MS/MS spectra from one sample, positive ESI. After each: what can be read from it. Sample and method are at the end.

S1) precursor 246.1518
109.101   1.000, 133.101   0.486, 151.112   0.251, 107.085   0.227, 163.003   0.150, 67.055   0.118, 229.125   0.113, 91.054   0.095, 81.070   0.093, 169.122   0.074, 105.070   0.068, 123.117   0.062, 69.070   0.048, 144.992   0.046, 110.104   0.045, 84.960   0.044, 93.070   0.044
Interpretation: The ion is C12H24NO2S+. Observed at 229 s.
Fragment ions: 229.125 C12H21O2S+ (NH3 lost); 169.122 C10H17O2+ (C2H7NS lost); 151.112 C10H15O+ (C2H9NOS lost); 133.101 C10H13+; 123.117 C9H15+; 109.101 C8H13+; 107.085 C8H11+; 105.070 C8H9+; 93.070 C7H9+; 91.054 C7H7+; 81.070 C6H9+; 69.070 C5H9+; 67.055 C5H7+

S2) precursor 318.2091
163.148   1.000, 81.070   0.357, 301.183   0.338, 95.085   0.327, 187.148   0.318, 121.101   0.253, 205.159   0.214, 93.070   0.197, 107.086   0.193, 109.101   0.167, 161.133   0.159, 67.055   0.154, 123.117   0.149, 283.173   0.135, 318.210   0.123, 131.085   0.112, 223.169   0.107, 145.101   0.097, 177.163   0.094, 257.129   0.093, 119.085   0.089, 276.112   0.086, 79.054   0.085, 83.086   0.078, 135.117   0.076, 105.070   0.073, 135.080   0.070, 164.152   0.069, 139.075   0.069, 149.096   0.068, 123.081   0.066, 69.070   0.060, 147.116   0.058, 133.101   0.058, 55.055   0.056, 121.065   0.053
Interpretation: Ion C16H32NO3S+, likely [M+NH4]+ of C16H28O3S; structure open. Observed at 229 s.
Fragment ions: 318.210 C16H32NO3S+ (precursor); 301.183 C16H29O3S+ (NH3 lost); 283.173 C16H27O2S+ (H2O + NH3 lost); 223.169 C14H23O2+ (C2H9NOS lost); 205.159 C14H21O+; 187.148 C14H19+; 177.163 C13H21+; 163.148 C12H19+; 161.133 C12H17+; 149.096 C10H13O+; 147.116 C11H15+; 145.101 C11H13+; 139.075 C8H11O2+; 135.117 C10H15+; 135.080 C9H11O+; 133.101 C10H13+; 131.085 C10H11+; 123.117 C9H15+; 123.081 C8H11O+; 121.101 C9H13+; 121.065 C8H9O+; 119.085 C9H11+; 109.101 C8H13+; 107.086 C8H11+; 105.070 C8H9+; 95.085 C7H11+; 93.070 C7H9+; 83.086 C6H11+; 81.070 C6H9+; 79.054 C6H7+; 69.070 C5H9+; 67.055 C5H7+; 55.055 C4H7+

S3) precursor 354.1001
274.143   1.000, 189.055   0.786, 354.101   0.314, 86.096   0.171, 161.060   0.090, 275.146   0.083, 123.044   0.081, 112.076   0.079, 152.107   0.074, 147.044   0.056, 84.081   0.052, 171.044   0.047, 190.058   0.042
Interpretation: Ion C16H20NO6S+, likely [M+H]+ of C16H19NO6S; structure open. Observed at 229 s.
Fragment ions: 354.101 C16H20NO6S+ (precursor); 274.143 C16H20NO3+ (SO3 lost); 189.055 C11H9O3+; 171.044 C11H7O2+; 161.060 C10H9O2+; 152.107 C9H14NO+; 147.044 C9H7O2+; 123.044 C7H7O2+; 112.076 C6H10NO+; 86.096 C5H12N+; 84.081 C5H10N+
Chance of each structure for C16H19NO6S [M+H]+: O=C(C=CC=Cc1ccc(O)c(OS(=O)(=O)O)c1)N1CCCCC1 (in silico) 0.08; O=C(C=CC=Cc1ccc(OS(=O)(=O)O)c(O)c1)N1CCCCC1 (in silico) 0.07; not listed 0.85

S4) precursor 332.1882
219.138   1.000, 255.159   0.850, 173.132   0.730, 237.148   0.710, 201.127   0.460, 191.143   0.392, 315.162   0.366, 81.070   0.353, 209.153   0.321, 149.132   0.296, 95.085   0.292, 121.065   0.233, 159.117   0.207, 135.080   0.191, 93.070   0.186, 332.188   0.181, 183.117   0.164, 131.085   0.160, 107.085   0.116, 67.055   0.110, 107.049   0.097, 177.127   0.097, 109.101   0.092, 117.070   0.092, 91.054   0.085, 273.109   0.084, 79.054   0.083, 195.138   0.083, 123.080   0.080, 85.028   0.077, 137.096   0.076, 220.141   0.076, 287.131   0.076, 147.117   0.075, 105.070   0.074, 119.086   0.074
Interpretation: The ion is C16H30NO4S+. Observed at 229 s.
Fragment ions: 332.188 C16H30NO4S+ (precursor); 315.162 C16H27O4S+ (NH3 lost); 287.131 C14H23O4S+ (C2H7N lost); 255.159 C14H23O4+ (C2H7NS lost); 237.148 C14H21O3+ (C2H9NOS lost); 219.138 C14H19O2+; 209.153 C13H21O2+; 201.127 C14H17O+; 195.138 C12H19O2+; 191.143 C13H19O+; 183.117 C14H15+; 177.127 C12H17O+; 173.132 C13H17+; 159.117 C12H15+; 149.132 C11H17+; 147.117 C11H15+; 137.096 C9H13O+; 135.080 C9H11O+; 131.085 C10H11+; 123.080 C8H11O+; 121.065 C8H9O+; 119.086 C9H11+; 117.070 C9H9+; 109.101 C8H13+; 107.085 C8H11+; 107.049 C7H7O+; 105.070 C8H9+; 95.085 C7H11+; 93.070 C7H9+; 91.054 C7H7+; 85.028 C4H5O2+; 81.070 C6H9+; 79.054 C6H7+; 67.055 C5H7+

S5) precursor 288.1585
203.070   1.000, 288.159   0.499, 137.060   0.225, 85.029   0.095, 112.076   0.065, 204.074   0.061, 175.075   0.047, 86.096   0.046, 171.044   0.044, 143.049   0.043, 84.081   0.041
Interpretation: The ion is C17H22NO3+. Likely class: Phenols. Observed at 230 s.
Fragment ions: 288.159 C17H22NO3+ (precursor); 203.070 C12H11O3+ (C5H11N lost); 175.075 C11H11O2+; 171.044 C11H7O2+; 143.049 C10H7O+; 137.060 C8H9O2+; 112.076 C6H10NO+; 86.096 C5H12N+; 85.029 C4H5O2+; 84.081 C5H10N+

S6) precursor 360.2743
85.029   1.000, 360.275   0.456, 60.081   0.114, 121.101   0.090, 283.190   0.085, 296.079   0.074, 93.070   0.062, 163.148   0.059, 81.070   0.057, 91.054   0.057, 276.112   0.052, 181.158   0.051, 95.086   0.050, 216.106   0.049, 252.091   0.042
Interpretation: Level 3: CAR 12:0;O | C19H37NO5 | [M+H]+. Observed at 230 s.
Fragment ions: 360.275 C19H38NO5+ (precursor); 283.190 C16H27O4+ (C3H11NO lost); 181.158 C12H21O+; 163.148 C12H19+; 121.101 C9H13+; 95.086 C7H11+; 93.070 C7H9+; 91.054 C7H7+; 85.029 C4H5O2+; 81.070 C6H9+; 60.081 C3H10N+

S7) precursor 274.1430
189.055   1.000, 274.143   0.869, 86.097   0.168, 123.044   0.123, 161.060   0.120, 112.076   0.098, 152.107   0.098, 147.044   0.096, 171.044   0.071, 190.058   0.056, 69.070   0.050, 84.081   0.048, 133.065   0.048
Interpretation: The ion is C16H20NO3+. Likely class: Piperidines. Observed at 231 s.
Fragment ions: 274.143 C16H20NO3+ (precursor); 189.055 C11H9O3+ (C5H11N lost); 171.044 C11H7O2+; 161.060 C10H9O2+; 152.107 C9H14NO+; 147.044 C9H7O2+; 133.065 C9H9O+; 123.044 C7H7O2+; 112.076 C6H10NO+; 86.097 C5H12N+; 84.081 C5H10N+; 69.070 C5H9+

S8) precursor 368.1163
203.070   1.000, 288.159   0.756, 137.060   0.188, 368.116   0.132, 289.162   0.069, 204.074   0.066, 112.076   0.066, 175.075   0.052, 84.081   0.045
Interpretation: Ion C17H22NO6S+, likely [M+H]+ of C17H21NO6S; structure open. Observed at 231 s.
Fragment ions: 368.116 C17H22NO6S+ (precursor); 288.159 C17H22NO3+ (SO3 lost); 203.070 C12H11O3+; 175.075 C11H11O2+; 137.060 C8H9O2+; 112.076 C6H10NO+; 84.081 C5H10N+
Chance of each structure for C17H21NO6S [M+H]+: COc1cc(C=CC=CC(=O)N2CCCCC2)ccc1OS(=O)(=O)O (in silico) 0.21; not listed 0.79

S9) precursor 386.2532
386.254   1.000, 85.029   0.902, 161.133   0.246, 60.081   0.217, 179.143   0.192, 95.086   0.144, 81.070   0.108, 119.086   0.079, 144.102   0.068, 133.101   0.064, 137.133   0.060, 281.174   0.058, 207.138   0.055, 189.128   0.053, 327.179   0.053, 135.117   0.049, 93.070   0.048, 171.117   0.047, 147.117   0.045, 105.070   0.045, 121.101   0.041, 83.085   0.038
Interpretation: acylcarnitine; CAR 13:2;O2; C20H35NO6; [M+H]+. Observed at 232 s.
Fragment ions: 386.254 C20H36NO6+ (precursor); 327.179 C17H27O6+ (C3H9N lost); 281.174 C16H25O4+; 207.138 C13H19O2+; 189.128 C13H17O+; 179.143 C12H19O+; 171.117 C13H15+; 161.133 C12H17+; 147.117 C11H15+; 144.102 C7H14NO2+; 137.133 C10H17+; 135.117 C10H15+; 133.101 C10H13+; 121.101 C9H13+; 119.086 C9H11+; 105.070 C8H9+; 95.086 C7H11+; 93.070 C7H9+; 85.029 C4H5O2+; 83.085 C6H11+; 81.070 C6H9+; 60.081 C3H10N+

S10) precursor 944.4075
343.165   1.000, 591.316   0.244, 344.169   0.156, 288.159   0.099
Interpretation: No confident match or formula. Observed at 232 s.

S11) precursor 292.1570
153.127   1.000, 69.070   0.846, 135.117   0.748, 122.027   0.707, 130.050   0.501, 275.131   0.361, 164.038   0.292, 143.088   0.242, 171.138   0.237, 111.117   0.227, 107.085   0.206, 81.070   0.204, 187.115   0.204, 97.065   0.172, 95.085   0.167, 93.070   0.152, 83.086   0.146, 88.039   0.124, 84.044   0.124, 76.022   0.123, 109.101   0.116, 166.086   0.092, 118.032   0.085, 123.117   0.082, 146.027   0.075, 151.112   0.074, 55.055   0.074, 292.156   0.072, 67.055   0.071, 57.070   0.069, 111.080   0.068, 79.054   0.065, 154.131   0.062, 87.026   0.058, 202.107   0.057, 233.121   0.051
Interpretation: The ion is C13H26NO4S+. Likely class: Carboxylic acids and derivatives. Observed at 234 s.
Fragment ions: 292.156 C13H26NO4S+ (precursor); 275.131 C13H23O4S+ (NH3 lost); 233.121 C11H21O3S+ (C2H5NO lost); 202.107 C9H16NO4+ (C4H10S lost); 187.115 C10H19OS+; 171.138 C10H19O2+; 164.038 C5H10NO3S+; 153.127 C10H17O+; 151.112 C10H15O+; 146.027 C5H8NO2S+; 143.088 C8H15S+; 135.117 C10H15+; 130.050 C5H8NO3+; 123.117 C9H15+; 122.027 C3H8NO2S+; 118.032 C4H8NOS+; 111.117 C8H15+; 111.080 C7H11O+; 109.101 C8H13+; 107.085 C8H11+; 97.065 C6H9O+; 95.085 C7H11+; 93.070 C7H9+; 88.039 C3H6NO2+; 87.026 C4H7S+; 84.044 C4H6NO+; 83.086 C6H11+; 81.070 C6H9+; 79.054 C6H7+; 76.022 C2H6NS+; 69.070 C5H9+; 67.055 C5H7+; 57.070 C4H9+; 55.055 C4H7+

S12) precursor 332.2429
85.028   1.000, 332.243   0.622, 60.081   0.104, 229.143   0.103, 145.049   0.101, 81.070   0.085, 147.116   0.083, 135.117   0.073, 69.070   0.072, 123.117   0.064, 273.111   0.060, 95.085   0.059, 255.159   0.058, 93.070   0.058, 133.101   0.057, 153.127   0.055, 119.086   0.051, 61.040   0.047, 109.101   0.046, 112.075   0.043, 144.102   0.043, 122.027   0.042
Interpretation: Lipid: CAR 10:0;O (C17H33NO5, [M+H]+). The places of the oxygens and of any double bond are not determined. Observed at 235 s.
Fragment ions: 332.243 C17H34NO5+ (precursor); 255.159 C14H23O4+ (C3H11NO lost); 229.143 C12H21O4+; 153.127 C10H17O+; 147.116 C11H15+; 145.049 C6H9O4+; 144.102 C7H14NO2+; 135.117 C10H15+; 133.101 C10H13+; 123.117 C9H15+; 119.086 C9H11+; 112.075 C6H10NO+; 109.101 C8H13+; 95.085 C7H11+; 93.070 C7H9+; 85.028 C4H5O2+; 81.070 C6H9+; 69.070 C5H9+; 60.081 C3H10N+

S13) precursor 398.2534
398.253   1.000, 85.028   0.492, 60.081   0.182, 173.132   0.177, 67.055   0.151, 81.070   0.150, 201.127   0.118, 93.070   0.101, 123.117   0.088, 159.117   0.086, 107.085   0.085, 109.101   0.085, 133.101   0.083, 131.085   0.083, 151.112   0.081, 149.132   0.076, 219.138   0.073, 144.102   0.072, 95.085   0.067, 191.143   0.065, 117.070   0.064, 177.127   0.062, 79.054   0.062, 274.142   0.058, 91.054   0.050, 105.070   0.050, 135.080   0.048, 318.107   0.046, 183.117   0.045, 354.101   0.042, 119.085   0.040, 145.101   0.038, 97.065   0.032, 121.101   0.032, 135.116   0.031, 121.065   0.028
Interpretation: [M+H]+ of CAR 14:3;O2, C21H35NO6 (rule-based lipid annotation). Observed at 235 s.
Fragment ions: 398.253 C21H36NO6+ (precursor); 219.138 C14H19O2+; 201.127 C14H17O+; 191.143 C13H19O+; 183.117 C14H15+; 177.127 C12H17O+; 173.132 C13H17+; 159.117 C12H15+; 151.112 C10H15O+; 149.132 C11H17+; 145.101 C11H13+; 144.102 C7H14NO2+; 135.116 C10H15+; 135.080 C9H11O+; 133.101 C10H13+; 131.085 C10H11+; 123.117 C9H15+; 121.101 C9H13+; 121.065 C8H9O+; 119.085 C9H11+; 117.070 C9H9+; 109.101 C8H13+; 107.085 C8H11+; 105.070 C8H9+; 97.065 C6H9O+; 95.085 C7H11+; 93.070 C7H9+; 91.054 C7H7+; 85.028 C4H5O2+; 81.070 C6H9+; 79.054 C6H7+; 67.055 C5H7+; 60.081 C3H10N+

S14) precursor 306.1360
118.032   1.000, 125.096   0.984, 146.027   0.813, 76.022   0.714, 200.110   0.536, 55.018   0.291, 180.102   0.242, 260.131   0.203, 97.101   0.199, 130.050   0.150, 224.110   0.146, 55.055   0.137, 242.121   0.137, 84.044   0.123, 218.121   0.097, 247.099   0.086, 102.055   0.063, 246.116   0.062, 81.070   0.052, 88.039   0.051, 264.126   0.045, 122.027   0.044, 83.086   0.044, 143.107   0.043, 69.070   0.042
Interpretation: Ion C13H24NO5S+, likely [M+H]+ of C13H23NO5S; structure open. Likely class: Carboxylic acids and derivatives. Observed at 235 s.
Fragment ions: 264.126 C11H22NO4S+ (C2H2O lost); 260.131 C12H22NO3S+ (CH2O2 lost); 247.099 C11H19O4S+ (C2H5NO lost); 246.116 C11H20NO3S+ (C2H4O2 lost); 242.121 C12H20NO2S+ (CH2O2 + H2O lost); 224.110 C12H18NOS+ (CH6O4 lost); 218.121 C10H20NO2S+ (C3H4O3 lost); 200.110 C10H18NOS+; 180.102 C10H14NO2+; 146.027 C5H8NO2S+; 143.107 C8H15O2+; 130.050 C5H8NO3+; 125.096 C8H13O+; 122.027 C3H8NO2S+; 118.032 C4H8NOS+; 102.055 C4H8NO2+; 97.101 C7H13+; 88.039 C3H6NO2+; 84.044 C4H6NO+; 83.086 C6H11+; 81.070 C6H9+; 76.022 C2H6NS+; 69.070 C5H9+; 55.055 C4H7+; 55.018 C3H3O+

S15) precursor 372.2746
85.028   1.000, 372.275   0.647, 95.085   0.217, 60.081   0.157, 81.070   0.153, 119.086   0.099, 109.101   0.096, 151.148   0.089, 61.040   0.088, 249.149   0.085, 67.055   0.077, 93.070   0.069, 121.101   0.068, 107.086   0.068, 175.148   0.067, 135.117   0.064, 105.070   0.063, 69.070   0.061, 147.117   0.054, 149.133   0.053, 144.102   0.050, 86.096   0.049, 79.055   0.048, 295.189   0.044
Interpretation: [M+H]+ of CAR 13:1;O, C20H37NO5 (rule-based lipid annotation). Observed at 236 s.
Fragment ions: 372.275 C20H38NO5+ (precursor); 295.189 C17H27O4+ (C3H11NO lost); 175.148 C13H19+; 151.148 C11H19+; 149.133 C11H17+; 147.117 C11H15+; 144.102 C7H14NO2+; 135.117 C10H15+; 121.101 C9H13+; 119.086 C9H11+; 109.101 C8H13+; 107.086 C8H11+; 105.070 C8H9+; 95.085 C7H11+; 93.070 C7H9+; 86.096 C5H12N+; 85.028 C4H5O2+; 81.070 C6H9+; 79.055 C6H7+; 69.070 C5H9+; 67.055 C5H7+; 60.081 C3H10N+

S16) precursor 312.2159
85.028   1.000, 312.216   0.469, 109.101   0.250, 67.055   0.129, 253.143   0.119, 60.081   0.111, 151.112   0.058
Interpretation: Lipid: CAR 10:2 (C17H29NO4, [M+H]+). Observed at 237 s.
Fragment ions: 312.216 C17H30NO4+ (precursor); 253.143 C14H21O4+ (C3H9N lost); 151.112 C10H15O+; 109.101 C8H13+; 85.028 C4H5O2+; 67.055 C5H7+; 60.081 C3H10N+

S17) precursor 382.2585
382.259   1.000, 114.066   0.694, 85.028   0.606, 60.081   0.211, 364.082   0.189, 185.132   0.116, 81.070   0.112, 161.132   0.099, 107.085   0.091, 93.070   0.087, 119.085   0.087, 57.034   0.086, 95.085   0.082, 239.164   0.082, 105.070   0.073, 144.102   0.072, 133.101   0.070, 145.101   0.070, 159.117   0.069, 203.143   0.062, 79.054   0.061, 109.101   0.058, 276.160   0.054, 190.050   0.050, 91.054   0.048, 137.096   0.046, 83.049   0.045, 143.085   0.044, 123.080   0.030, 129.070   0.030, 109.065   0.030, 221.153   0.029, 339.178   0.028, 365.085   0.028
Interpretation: acylcarnitine; CAR 14:3;O; C21H35NO5; [M+H]+. Observed at 237 s.
Fragment ions: 382.259 C21H36NO5+ (precursor); 239.164 C14H23O3+; 221.153 C14H21O2+; 203.143 C14H19O+; 190.050 C10H8NO3+; 185.132 C14H17+; 161.132 C12H17+; 159.117 C12H15+; 145.101 C11H13+; 144.102 C7H14NO2+; 143.085 C11H11+; 137.096 C9H13O+; 133.101 C10H13+; 129.070 C10H9+; 123.080 C8H11O+; 119.085 C9H11+; 109.101 C8H13+; 109.065 C7H9O+; 107.085 C8H11+; 105.070 C8H9+; 95.085 C7H11+; 93.070 C7H9+; 91.054 C7H7+; 85.028 C4H5O2+; 83.049 C5H7O+; 81.070 C6H9+; 79.054 C6H7+; 60.081 C3H10N+; 57.034 C3H5O+

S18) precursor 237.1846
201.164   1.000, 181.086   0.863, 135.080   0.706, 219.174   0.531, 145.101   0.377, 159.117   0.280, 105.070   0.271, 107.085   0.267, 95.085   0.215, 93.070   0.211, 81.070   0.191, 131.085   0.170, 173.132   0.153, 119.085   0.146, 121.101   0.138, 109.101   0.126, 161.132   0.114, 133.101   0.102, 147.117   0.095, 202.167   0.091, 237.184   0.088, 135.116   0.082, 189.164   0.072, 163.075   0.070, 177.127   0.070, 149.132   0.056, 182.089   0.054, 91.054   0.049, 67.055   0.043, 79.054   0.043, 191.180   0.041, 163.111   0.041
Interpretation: The ion is C15H25O2+. May be an in-source fragment. Observed at 237 s.
Fragment ions: 237.184 C15H25O2+ (precursor); 219.174 C15H23O+ (H2O lost); 201.164 C15H21+ (2 H2O lost); 191.180 C14H23+ (CH2O2 lost); 189.164 C14H21+ (CH4O2 lost); 177.127 C12H17O+ (C3H8O lost); 173.132 C13H17+ (C2H8O2 lost); 163.111 C11H15O+ (C4H10O lost); 161.132 C12H17+ (C3H8O2 lost); 159.117 C12H15+ (C3H10O2 lost); 149.132 C11H17+ (C4H8O2 lost); 147.117 C11H15+ (C4H10O2 lost); 135.116 C10H15+; 135.080 C9H11O+; 133.101 C10H13+; 121.101 C9H13+; 119.085 C9H11+; 109.101 C8H13+; 107.085 C8H11+; 105.070 C8H9+; 95.085 C7H11+; 93.070 C7H9+; 91.054 C7H7+; 81.070 C6H9+; 79.054 C6H7+; 67.055 C5H7+

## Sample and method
Organism: Homo sapiens
Mass spectrometer: Q Exactive
Sample metadata: method: C18 RP-UHPLC, positive mode, Q Exactive; clinical group: no diabetes, overweight; material: urine
Title: IIN - Seed Urine Data
